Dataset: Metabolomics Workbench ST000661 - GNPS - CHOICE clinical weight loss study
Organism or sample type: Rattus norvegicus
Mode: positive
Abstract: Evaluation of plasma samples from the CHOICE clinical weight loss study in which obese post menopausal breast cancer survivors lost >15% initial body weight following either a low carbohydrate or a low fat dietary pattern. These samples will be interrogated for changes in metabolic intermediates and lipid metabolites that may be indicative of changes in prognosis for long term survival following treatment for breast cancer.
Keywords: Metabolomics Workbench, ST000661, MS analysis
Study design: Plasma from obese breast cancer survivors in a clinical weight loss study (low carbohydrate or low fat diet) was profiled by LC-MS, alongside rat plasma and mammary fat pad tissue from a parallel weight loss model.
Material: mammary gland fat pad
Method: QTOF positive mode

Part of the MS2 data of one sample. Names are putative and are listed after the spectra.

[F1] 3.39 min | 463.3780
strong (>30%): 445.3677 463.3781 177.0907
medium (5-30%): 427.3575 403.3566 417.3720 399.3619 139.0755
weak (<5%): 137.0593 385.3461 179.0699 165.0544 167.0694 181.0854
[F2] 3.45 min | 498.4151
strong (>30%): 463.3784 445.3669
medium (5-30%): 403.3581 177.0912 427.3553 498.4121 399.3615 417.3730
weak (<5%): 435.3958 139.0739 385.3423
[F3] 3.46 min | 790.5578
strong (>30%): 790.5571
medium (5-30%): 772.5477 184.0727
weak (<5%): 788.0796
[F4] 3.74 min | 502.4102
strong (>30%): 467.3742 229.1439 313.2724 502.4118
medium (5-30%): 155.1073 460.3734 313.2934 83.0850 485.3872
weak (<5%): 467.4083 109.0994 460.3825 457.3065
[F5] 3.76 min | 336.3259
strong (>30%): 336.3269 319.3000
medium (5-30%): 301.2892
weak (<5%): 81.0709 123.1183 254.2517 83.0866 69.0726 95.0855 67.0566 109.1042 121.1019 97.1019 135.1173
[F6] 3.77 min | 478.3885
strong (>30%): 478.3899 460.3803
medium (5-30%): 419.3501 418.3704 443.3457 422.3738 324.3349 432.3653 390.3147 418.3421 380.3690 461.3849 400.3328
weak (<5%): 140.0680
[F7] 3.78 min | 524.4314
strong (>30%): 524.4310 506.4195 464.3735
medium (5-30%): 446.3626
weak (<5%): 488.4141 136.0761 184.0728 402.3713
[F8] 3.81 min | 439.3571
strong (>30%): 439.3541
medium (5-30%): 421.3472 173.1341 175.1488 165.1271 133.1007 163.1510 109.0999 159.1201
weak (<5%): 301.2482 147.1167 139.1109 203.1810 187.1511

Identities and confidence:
F1 (463.3780): The ion is C29H51O4+. Estimated probability 1.00.
Annotated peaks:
137.0593 C8H9O2+
139.0755 C8H11O2+
177.0907 C11H13O2+
179.0699 C10H11O3+
385.3461 C27H45O+ (loss of C2H6O3)
399.3619 C28H47O+ (loss of CH2O2 + H2O)
403.3566 C27H47O2+ (loss of C2H4O2)
417.3720 C28H49O2+ (loss of CH2O2)
427.3575 C29H47O2+ (loss of 2 H2O)
445.3677 C29H49O3+ (loss of H2O)
463.3781 C29H51O4+ (precursor)
F2 (498.4151): Likely formula C29H52O5 ([M+NH4]+, ion C29H56NO5+).
Annotated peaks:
177.0912 C11H13O2+
399.3615 C28H47O+ (loss of CH9NO4)
403.3581 C27H47O2+ (loss of C2H9NO3)
417.3730 C28H49O2+ (loss of CH7NO3)
427.3553 C29H47O2+ (loss of H9NO3)
445.3669 C29H49O3+ (loss of 2 H2O + NH3)
463.3784 C29H51O4+ (loss of H2O + NH3)
498.4121 C29H56NO5+ (precursor)
F3 (790.5578): The ion is C42H81NO10P+. Estimated probability 0.93.
Annotated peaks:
184.0727 C5H15NO4P+
772.5477 C42H79NO9P+ (loss of H2O)
790.5571 C42H81NO10P+ (precursor)
F4 (502.4102): The ion is C28H56NO6+. Likely class: Glycerolipids. Estimated probability 1.00.
Annotated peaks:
83.0850 C6H11+
155.1073 C9H15O2+
229.1439 C12H21O4+
313.2724 C19H37O3+
467.3742 C28H51O5+ (loss of H2O + NH3)
485.3872 C28H53O6+ (loss of NH3)
502.4118 C28H56NO6+ (precursor)
F5 (336.3259): The ion is C22H42NO+.
Annotated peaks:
81.0709 C6H9+
83.0866 C6H11+
95.0855 C7H11+
97.1019 C7H13+
121.1019 C9H13+
135.1173 C10H15+
301.2892 C22H37+ (loss of H2O + NH3)
319.3000 C22H39O+ (loss of NH3)
336.3269 C22H42NO+ (precursor)
F6 (478.3885): Tentative composition C29H52NO4+.
Annotated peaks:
390.3147 C28H40N+ (loss of CH12O4)
418.3704 C27H48NO2+ (loss of C2H4O2)
419.3501 C27H47O3+ (loss of C2H5NO)
460.3803 C29H50NO3+ (loss of H2O)
478.3899 C29H52NO4+ (precursor)
F7 (524.4314): Tentative composition C31H58NO5+. Estimated probability 0.73.
Annotated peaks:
136.0761 C8H10NO+
446.3626 C28H48NO3+ (loss of C3H10O2)
464.3735 C28H50NO4+ (loss of C3H8O)
506.4195 C31H56NO4+ (loss of H2O)
524.4310 C31H58NO5+ (precursor)
F8 (439.3571): The ion is C30H47O2+.
Annotated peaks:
133.1007 C10H13+
139.1109 C9H15O+
147.1167 C11H15+
165.1271 C11H17O+
175.1488 C13H19+
203.1810 C15H23+
421.3472 C30H45O+ (loss of H2O)
439.3541 C30H47O2+ (precursor)
